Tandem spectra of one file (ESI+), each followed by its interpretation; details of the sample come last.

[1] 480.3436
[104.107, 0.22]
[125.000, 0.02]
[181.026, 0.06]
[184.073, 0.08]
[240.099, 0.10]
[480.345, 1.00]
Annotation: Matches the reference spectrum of LPC O-16:1: C24H50NO6P, ion [M+H]+. The chain is known only by its carbons and double bonds. Class: ether lysophosphatidylcholine. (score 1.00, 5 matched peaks). It comes off at 21.4 min.
Annotated peaks: 104.107 C5H14NO+ | 125.000 C2H6O4P+ | 181.026 C5H10O5P+ | 184.073 C5H15NO4P+ | 240.099 C8H19NO5P+ | 480.345 precursor

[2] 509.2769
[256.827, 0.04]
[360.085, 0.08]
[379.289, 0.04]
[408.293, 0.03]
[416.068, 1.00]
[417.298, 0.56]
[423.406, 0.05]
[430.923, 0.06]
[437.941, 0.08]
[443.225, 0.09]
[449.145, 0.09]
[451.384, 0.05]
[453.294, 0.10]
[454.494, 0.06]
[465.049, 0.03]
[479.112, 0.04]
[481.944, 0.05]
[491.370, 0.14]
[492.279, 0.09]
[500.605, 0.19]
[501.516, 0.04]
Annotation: Not annotated. It comes off at 15.5 min.

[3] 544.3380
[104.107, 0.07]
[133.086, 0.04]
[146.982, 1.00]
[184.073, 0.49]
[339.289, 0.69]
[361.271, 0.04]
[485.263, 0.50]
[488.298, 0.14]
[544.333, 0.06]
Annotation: C26H52NNaO7P+; most likely C26H52NO7P as [M+Na]+. No structure assigned. Likely class: Glycerophospholipids. It comes off at 18.9 min.
Annotated peaks: 104.107 C5H14NO+ | 146.982 C2H5NaO4P+ | 339.289 C21H39O3+ | 485.263 C23H43NaO7P+ (loss of C3H9N) | 544.333 precursor

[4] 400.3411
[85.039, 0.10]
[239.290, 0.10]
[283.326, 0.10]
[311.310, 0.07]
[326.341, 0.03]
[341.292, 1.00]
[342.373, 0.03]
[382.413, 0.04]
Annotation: Composition C23H46NO4+; not identified further. It comes off at 21.5 min.

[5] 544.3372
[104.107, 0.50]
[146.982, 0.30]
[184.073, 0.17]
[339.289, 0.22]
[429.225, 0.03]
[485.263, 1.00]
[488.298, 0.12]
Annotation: C26H52NNaO7P+; most likely C26H52NO7P as [M+Na]+. No structure assigned. Likely class: Glycerophospholipids. It comes off at 20.0 min.
Annotated peaks: 104.107 C5H14NO+ | 146.982 C2H5NaO4P+ | 339.289 C21H39O3+ | 485.263 C23H43NaO7P+ (loss of C3H9N)

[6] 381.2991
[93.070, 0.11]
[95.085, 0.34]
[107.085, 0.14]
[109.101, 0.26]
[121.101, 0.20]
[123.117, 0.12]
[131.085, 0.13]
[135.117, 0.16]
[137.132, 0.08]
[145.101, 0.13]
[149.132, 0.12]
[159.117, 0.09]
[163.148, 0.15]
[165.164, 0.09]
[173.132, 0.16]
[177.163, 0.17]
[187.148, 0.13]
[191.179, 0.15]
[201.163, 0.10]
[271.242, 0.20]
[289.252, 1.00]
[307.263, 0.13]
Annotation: C23H41O4+; most likely C23H40O4 as [M+H]+. No structure assigned. Likely class: Glycerolipids. It comes off at 23.4 min.
Annotated peaks: 93.070 C7H9+ | 95.085 C7H11+ | 107.085 C8H11+ | 109.101 C8H13+ | 121.101 C9H13+ | 123.117 C9H15+ | 131.085 C10H11+ | 135.117 C10H15+ | 137.132 C10H17+ | 145.101 C11H13+ | 149.132 C11H17+ | 159.117 C12H15+ | 163.148 C12H19+ | 165.164 C12H21+ | 173.132 C13H17+ | 177.163 C13H21+ | 187.148 C14H19+ (loss of C9H22O4) | 191.179 C14H23+ (loss of C9H18O4) | 201.163 C15H21+ (loss of C8H20O4) | 271.242 C20H31+ (loss of C3H10O4) | 289.252 C20H33O+ (loss of C3H8O3) | 307.263 C20H35O2+ (loss of C3H6O2)

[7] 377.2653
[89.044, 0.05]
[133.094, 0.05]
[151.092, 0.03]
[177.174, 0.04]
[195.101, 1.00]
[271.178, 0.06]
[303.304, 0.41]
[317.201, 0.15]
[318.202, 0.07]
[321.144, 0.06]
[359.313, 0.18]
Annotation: [M+Na]+ of MG 18:2, C21H38O4. Another ion of the same compound would help confirm this. It comes off at 21.5 min.
Annotated peaks: 195.101 C11H15O3+ (loss of C10H23NaO)

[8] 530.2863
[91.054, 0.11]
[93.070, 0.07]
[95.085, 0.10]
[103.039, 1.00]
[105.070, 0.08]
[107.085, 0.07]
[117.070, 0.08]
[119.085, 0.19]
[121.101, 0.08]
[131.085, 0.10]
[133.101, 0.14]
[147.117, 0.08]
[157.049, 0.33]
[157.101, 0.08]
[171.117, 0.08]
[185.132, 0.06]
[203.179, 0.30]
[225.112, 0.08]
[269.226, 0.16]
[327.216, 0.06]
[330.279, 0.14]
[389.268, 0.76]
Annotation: C26H45NO8P+; most likely C26H44NO8P as [M+H]+. No structure assigned. Likely class: Glycerophospholipids. It comes off at 16.7 min.
Annotated peaks: 91.054 C7H7+ | 93.070 C7H9+ | 95.085 C7H11+ | 103.039 C4H7O3+ | 105.070 C8H9+ | 107.085 C8H11+ | 117.070 C9H9+ | 119.085 C9H11+ | 121.101 C9H13+ | 131.085 C10H11+ | 133.101 C10H13+ | 147.117 C11H15+ | 157.049 C7H9O4+ | 157.101 C12H13+ | 171.117 C13H15+ | 185.132 C14H17+ | 203.179 C15H23+ | 225.112 C12H17O4+ | 269.226 C20H29+ | 327.216 C18H31O5+ | 330.279 C22H36NO+ | 389.268 C24H37O4+ (loss of C2H8NO4P)
Possible structures for C26H44NO8P [M+H]+ (probability): CCCCCC=CCC=CCC=CCC=CCCCC(=O)OCC(COP(=O)(O)OCCN)OC=O (in silico) 0.07 | CCCCCC=CCC=CCC=CCC=CCCCC(=O)OC(COC=O)COP(=O)(O)OCCN (in silico) 0.06 | not listed 0.87

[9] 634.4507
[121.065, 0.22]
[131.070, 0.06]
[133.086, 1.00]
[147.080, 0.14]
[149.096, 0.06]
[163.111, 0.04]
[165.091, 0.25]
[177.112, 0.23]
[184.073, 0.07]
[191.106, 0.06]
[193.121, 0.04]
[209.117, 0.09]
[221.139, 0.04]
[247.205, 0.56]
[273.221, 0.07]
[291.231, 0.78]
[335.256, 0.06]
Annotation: [M+NH4]+ of C33H60O10: Nonoxynol-9, CCCCCCCCCc1ccc(OCCOCCOCCOCCOCCOCCOCCOCCOCCO)cc1, or an isomer much like it. Likely class: Phenol ethers. It comes off at 15.8 min.
Annotated peaks: 121.065 C8H9O+ | 131.070 C6H11O3+ | 133.086 C6H13O3+ | 147.080 C10H11O+ | 149.096 C10H13O+ | 165.091 C10H13O2+ | 177.112 C8H17O4+ | 191.106 C12H15O2+ | 209.117 C12H17O3+ | 247.205 C17H27O+ | 273.221 C19H29O+ | 291.231 C19H31O2+ | 335.256 C21H35O3+
Possible structures for C33H60O10 [M+NH4]+ (probability): Nonoxynol-9, CCCCCCCCCc1ccc(OCCOCCOCCOCCOCCOCCOCCOCCOCCO)cc1 0.46 | CCC(C)CCC(CC)c1ccc(OCCOCCOCCOCCOCCOCCOCCOCCOCCO)cc1 0.07 | CCC(C)CC(C)(CC)c1ccc(OCCOCCOCCOCCOCCOCCOCCOCCOCCO)cc1 0.06 | CCCCCCC(C)(C)c1ccc(OCCOCCOCCOCCOCCOCCOCCOCCOCCO)cc1 0.05 | not listed 0.36

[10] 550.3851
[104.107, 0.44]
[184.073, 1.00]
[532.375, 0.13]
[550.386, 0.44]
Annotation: Level 3: LPC 20:1 | C28H56NO7P | [M+H]+. It comes off at 24.4 min.
Annotated peaks: 104.107 C5H14NO+ | 184.073 C5H15NO4P+ | 532.375 C28H55NO6P+ (loss of H2O) | 550.386 precursor

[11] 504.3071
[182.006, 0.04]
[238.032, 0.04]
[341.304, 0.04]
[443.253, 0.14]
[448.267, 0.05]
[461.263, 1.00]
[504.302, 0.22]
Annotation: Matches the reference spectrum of LPE 18:0: C23H48NO7P, ion [M+Na]+. Branching and the place of the chain on the backbone are not determined. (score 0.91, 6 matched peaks). It comes off at 24.2 min.
Annotated peaks: 341.304 C21H41O3+ (loss of C2H7NNaO4P) | 443.253 C21H41NaO6P+ (loss of C2H7NO) | 461.263 C21H43NaO7P+ (loss of C2H5N) | 504.302 precursor

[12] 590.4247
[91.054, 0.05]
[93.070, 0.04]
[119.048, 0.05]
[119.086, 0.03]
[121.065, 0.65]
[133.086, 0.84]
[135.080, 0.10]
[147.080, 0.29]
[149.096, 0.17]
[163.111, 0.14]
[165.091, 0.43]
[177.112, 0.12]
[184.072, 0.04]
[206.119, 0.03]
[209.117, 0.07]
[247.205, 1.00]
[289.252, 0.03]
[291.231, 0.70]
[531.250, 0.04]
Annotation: C31H60NO9+; most likely C31H56O9 as [M+NH4]+. No structure assigned. It comes off at 16.4 min.
Annotated peaks: 91.054 C7H7+ | 119.048 C8H7O+ | 121.065 C8H9O+ | 135.080 C9H11O+ | 147.080 C10H11O+ | 149.096 C10H13O+ | 163.111 C11H15O+ | 165.091 C10H13O2+ | 209.117 C12H17O3+ | 247.205 C17H27O+ | 291.231 C19H31O2+
Possible structures for C31H56O9 [M+NH4]+ (probability): CCCCCCCCCc1ccc(OCCOCCOCCOCCOCCOCCOCCOCCO)cc1 0.48 | CCC(C)CCC(CC)c1ccc(OCCOCCOCCOCCOCCOCCOCCOCCO)cc1 0.04 | CCCCCCC(C)(C)c1ccc(OCCOCCOCCOCCOCCOCCOCCOCCO)cc1 0.04 | CCCCC(CCCC)c1ccc(OCCOCCOCCOCCOCCOCCOCCOCCO)cc1 0.03 | not listed 0.41

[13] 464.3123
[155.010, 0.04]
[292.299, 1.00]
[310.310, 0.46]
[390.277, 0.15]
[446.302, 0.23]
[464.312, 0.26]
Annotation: [M+H]+ of LPE O-18:2, C23H46NO6P. It comes off at 22.1 min.
Annotated peaks: 292.299 C20H38N+ (loss of C3H9O6P) | 310.310 C20H40NO+ (loss of C3H7O5P) | 390.277 C20H41NO4P+ (loss of C3H6O2) | 446.302 C23H45NO5P+ (loss of H2O) | 464.312 precursor

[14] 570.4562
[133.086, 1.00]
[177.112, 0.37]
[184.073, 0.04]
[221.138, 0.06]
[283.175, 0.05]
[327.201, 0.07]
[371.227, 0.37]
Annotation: C29H64NO9+; most likely C29H60O9 as [M+NH4]+. No structure assigned. Likely class: Organooxygen compounds. It comes off at 19.6 min.
Annotated peaks: 133.086 C6H13O3+ | 177.112 C8H17O4+ | 221.138 C10H21O5+ | 283.175 C12H27O7+ | 327.201 C14H31O8+ | 371.227 C16H35O9+ (loss of C13H29N)
Possible structures for C29H60O9 [M+NH4]+ (probability): CCCCCCCCCCCC(C)OCCOCCOCCOCCOCCOCCOCCOCCO 0.27 | CCCCCCCCCCCCCOCCOCCOCCOCCOCCOCCOCCOCCO 0.18 | not listed 0.55

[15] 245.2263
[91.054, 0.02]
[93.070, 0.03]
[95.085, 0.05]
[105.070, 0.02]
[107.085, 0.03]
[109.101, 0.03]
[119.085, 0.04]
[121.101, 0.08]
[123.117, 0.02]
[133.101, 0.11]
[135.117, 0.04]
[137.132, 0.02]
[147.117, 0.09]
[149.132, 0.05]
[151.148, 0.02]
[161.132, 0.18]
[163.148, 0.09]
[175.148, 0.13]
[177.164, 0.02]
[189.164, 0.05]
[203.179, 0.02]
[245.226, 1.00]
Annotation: Composition C18H29+; not identified further. It comes off at 21.9 min.
Annotated peaks: 91.054 C7H7+ (loss of C11H22) | 93.070 C7H9+ (loss of C11H20) | 95.085 C7H11+ (loss of C11H18) | 105.070 C8H9+ (loss of C10H20) | 107.085 C8H11+ (loss of C10H18) | 109.101 C8H13+ (loss of C10H16) | 119.085 C9H11+ (loss of C9H18) | 121.101 C9H13+ (loss of C9H16) | 123.117 C9H15+ (loss of C9H14) | 133.101 C10H13+ (loss of C8H16) | 135.117 C10H15+ (loss of C8H14) | 137.132 C10H17+ (loss of C8H12) | 147.117 C11H15+ (loss of C7H14) | 149.132 C11H17+ (loss of C7H12) | 151.148 C11H19+ (loss of C7H10) | 161.132 C12H17+ (loss of C6H12) | 163.148 C12H19+ (loss of C6H10) | 175.148 C13H19+ (loss of C5H10) | 177.164 C13H21+ (loss of C5H8) | 189.164 C14H21+ (loss of C4H8) | 203.179 C15H23+ (loss of C3H6) | 245.226 precursor
Possible structures for C18H30O [M+H-H2O]+ (probability): octadeca-7,9,12,15-tetraen-6-ol, CCC=CCC=CCC=CC=CC(O)CCCCC 0.12 | octadeca-6,10,12,15-tetraen-9-ol, CCC=CCC=CC=CC(O)CC=CCCCCC 0.06 | octadeca-4,6,9,12-tetraen-3-ol, CCCCCC=CCC=CCC=CC=CC(O)CC 0.04 | not listed 0.78

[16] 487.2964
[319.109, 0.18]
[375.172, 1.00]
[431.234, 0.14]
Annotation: C29H44O4P+; most likely C29H43O4P as [M+H]+. No structure assigned. Likely class: Organic phosphoric acids and derivatives. It comes off at 12.1 min.
Annotated peaks: 319.109 C17H20O4P+ (loss of C12H24) | 375.172 C21H28O4P+ (loss of C8H16) | 431.234 C25H36O4P+ (loss of C4H8)
Possible structures for C29H43O4P [M+H]+ (probability): CC(C)(C)c1cc2c(c(C(C)(C)C)c1)OP(=O)(O)Oc1c(cc(C(C)(C)C)cc1C(C)(C)C)C2 0.33 | CC(C)(C)c1ccc2c(C(C)(C)C)c1Cc1c(C(C)(C)C)ccc(c1C(C)(C)C)OP(=O)(O)O2 0.04 | COP1(=O)Oc2c(cc(C(C)(C)C)cc2C(C)(C)C)-c2cc(C(C)(C)C)cc(C(C)(C)C)c2O1 0.04 | CC(C)(C)c1cc2c(c(C(C)(C)C)c1)Cc1c(cc(C(C)(C)C)cc1C(C)(C)C)OP(=O)(O)O2 0.04 | not listed 0.55

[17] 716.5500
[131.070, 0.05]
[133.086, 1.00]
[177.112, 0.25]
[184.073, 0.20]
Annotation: C36H78NO12+; most likely C36H74O12 as [M+NH4]+. No structure assigned. Likely class: Organooxygen compounds. It comes off at 20.8 min.
Annotated peaks: 131.070 C6H11O3+ | 133.086 C6H13O3+ | 177.112 C8H17O4+ | 184.073 C9H12O4+•
Possible structures for C36H74O12 [M+NH4]+ (probability): CCCCCCCCCCCCCCOCCOCCOCCOCCOCCOCCOCCOCCOCCOCCOCCO 0.52 | not listed 0.48

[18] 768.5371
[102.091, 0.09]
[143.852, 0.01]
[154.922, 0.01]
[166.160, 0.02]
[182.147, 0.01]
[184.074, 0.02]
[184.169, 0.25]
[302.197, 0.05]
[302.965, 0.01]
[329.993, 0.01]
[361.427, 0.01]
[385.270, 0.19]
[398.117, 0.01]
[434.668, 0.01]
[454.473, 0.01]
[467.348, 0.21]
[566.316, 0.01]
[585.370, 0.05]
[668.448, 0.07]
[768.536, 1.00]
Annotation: Unassigned. It comes off at 10.9 min.

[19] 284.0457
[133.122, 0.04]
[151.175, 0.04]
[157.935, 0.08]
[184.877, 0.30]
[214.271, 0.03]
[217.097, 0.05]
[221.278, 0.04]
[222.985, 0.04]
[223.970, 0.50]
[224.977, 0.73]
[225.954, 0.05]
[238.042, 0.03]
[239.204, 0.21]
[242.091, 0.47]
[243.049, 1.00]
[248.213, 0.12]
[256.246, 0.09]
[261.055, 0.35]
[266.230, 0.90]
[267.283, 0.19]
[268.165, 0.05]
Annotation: Not annotated. It comes off at 11.4 min.

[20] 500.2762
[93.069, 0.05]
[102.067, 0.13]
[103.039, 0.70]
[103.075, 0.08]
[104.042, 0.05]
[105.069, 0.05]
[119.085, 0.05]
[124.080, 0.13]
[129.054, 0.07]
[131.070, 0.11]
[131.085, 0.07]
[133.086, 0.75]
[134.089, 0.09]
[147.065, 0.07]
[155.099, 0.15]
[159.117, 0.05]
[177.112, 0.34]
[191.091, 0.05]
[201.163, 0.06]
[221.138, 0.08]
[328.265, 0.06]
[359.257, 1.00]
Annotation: Lipid: LPE 20:5 (C25H42NO7P, [M+H]+). It comes off at 13.7 min.
Annotated peaks: 93.069 C7H9+ | 103.039 C4H7O3+ | 103.075 C5H11O2+ | 105.069 C8H9+ | 119.085 C9H11+ | 129.054 C6H9O3+ | 131.070 C6H11O3+ | 131.085 C10H11+ | 147.065 C6H11O4+ | 159.117 C12H15+ | 201.163 C15H21+ | 359.257 C23H35O3+ (loss of C2H8NO4P)

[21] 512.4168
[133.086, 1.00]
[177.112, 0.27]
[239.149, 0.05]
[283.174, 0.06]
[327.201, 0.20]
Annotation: C26H58NO8+; most likely C26H54O8 as [M+NH4]+. No structure assigned. Likely class: Organooxygen compounds. It comes off at 17.7 min.
Annotated peaks: 133.086 C6H13O3+ | 177.112 C8H17O4+ | 239.149 C10H23O6+ | 283.174 C12H27O7+ | 327.201 C14H31O8+ (loss of C12H27N)
Possible structures for C26H54O8 [M+NH4]+ (probability): Dodecylheptaglycol, CCCCCCCCCCCCOCCOCCOCCOCCOCCOCCOCCO 0.38 | CCCCCCCCCCC(C)OCCOCCOCCOCCOCCOCCOCCO (in silico) 0.04 | CCCCCCCC(CCCC)OCCOCCOCCOCCOCCOCCOCCO 0.04 | not listed 0.54

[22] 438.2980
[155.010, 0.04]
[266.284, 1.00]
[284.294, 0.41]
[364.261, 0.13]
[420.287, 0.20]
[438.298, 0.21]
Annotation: Lipid LPE O-16:1 (C21H44NO6P, [M+H]+), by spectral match. The chain is known only by its carbons and double bonds. Belongs to ether lysophosphatidylethanolamine. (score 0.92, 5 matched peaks). It comes off at 21.8 min.
Annotated peaks: 155.010 C3H8O5P+ | 266.284 C18H36N+ (loss of C3H9O6P) | 284.294 C18H38NO+ (loss of C3H7O5P) | 364.261 C18H39NO4P+ (loss of C3H6O2) | 420.287 C21H43NO5P+ (loss of H2O) | 438.298 precursor

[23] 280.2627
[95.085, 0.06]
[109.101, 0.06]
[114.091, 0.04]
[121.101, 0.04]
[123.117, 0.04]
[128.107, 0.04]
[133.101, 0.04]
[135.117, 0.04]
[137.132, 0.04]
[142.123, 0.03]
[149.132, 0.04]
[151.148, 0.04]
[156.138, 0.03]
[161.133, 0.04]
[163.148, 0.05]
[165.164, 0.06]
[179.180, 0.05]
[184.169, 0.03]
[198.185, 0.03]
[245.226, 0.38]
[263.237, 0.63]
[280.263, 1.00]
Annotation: Composition C18H34NO+; not identified further. Likely class: Fatty Acyls. It comes off at 21.2 min.
Annotated peaks: 95.085 C7H11+ (loss of C11H23NO) | 109.101 C8H13+ (loss of C10H21NO) | 114.091 C6H12NO+ (loss of C12H22) | 121.101 C9H13+ (loss of C9H21NO) | 123.117 C9H15+ (loss of C9H19NO) | 128.107 C7H14NO+ (loss of C11H20) | 133.101 C10H13+ (loss of C8H21NO) | 135.117 C10H15+ (loss of C8H19NO) | 137.132 C10H17+ (loss of C8H17NO) | 142.123 C8H16NO+ (loss of C10H18) | 149.132 C11H17+ (loss of C7H17NO) | 151.148 C11H19+ (loss of C7H15NO) | 156.138 C9H18NO+ (loss of C9H16) | 163.148 C12H19+ (loss of C6H15NO) | 165.164 C12H21+ (loss of C6H13NO) | 179.180 C13H23+ (loss of C5H11NO) | 184.169 C11H22NO+ (loss of C7H12) | 198.185 C12H24NO+ (loss of C6H10) | 245.226 C18H29+ (loss of H2O + NH3) | 263.237 C18H31O+ (loss of NH3) | 280.263 precursor

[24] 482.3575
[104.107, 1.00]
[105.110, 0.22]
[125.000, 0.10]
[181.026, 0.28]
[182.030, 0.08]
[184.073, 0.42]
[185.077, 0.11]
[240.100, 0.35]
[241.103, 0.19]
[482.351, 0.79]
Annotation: LPC O-16:0, C24H52NO6P, [M+H]+ (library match). Branching and the place of the chain on the backbone are not determined. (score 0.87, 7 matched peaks). It comes off at 21.4 min.
Annotated peaks: 104.107 C5H14NO+ | 125.000 C2H6O4P+ | 181.026 C5H10O5P+ | 184.073 C5H15NO4P+ | 240.100 C8H19NO5P+

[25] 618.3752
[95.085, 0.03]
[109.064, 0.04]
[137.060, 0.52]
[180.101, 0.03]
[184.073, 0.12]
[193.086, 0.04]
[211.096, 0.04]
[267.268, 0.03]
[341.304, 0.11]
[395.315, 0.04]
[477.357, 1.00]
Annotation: Composition C31H57NO9P+; not identified further. Likely class: Glycerophospholipids. It comes off at 23.5 min.
Annotated peaks: 137.060 C8H9O2+ | 184.073 C5H15NO4P+ | 341.304 C21H41O3+ | 395.315 C24H43O4+ | 477.357 C29H49O5+ (loss of C2H8NO4P)

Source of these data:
Sample origin: Papio anubis
Mass spectrometer: LTQ Orbitrap Velos (Thermo Scientific)
Study design: Study of how moderate maternal nutrient restriction causing intrauterine growth restriction affects fetal baboon cardiac tissue. Lipidomics of fetal heart tissue was done, with fetuses from control-fed or 70% diet-restricted mothers.
Material: fetal cardiac tissue
Dataset: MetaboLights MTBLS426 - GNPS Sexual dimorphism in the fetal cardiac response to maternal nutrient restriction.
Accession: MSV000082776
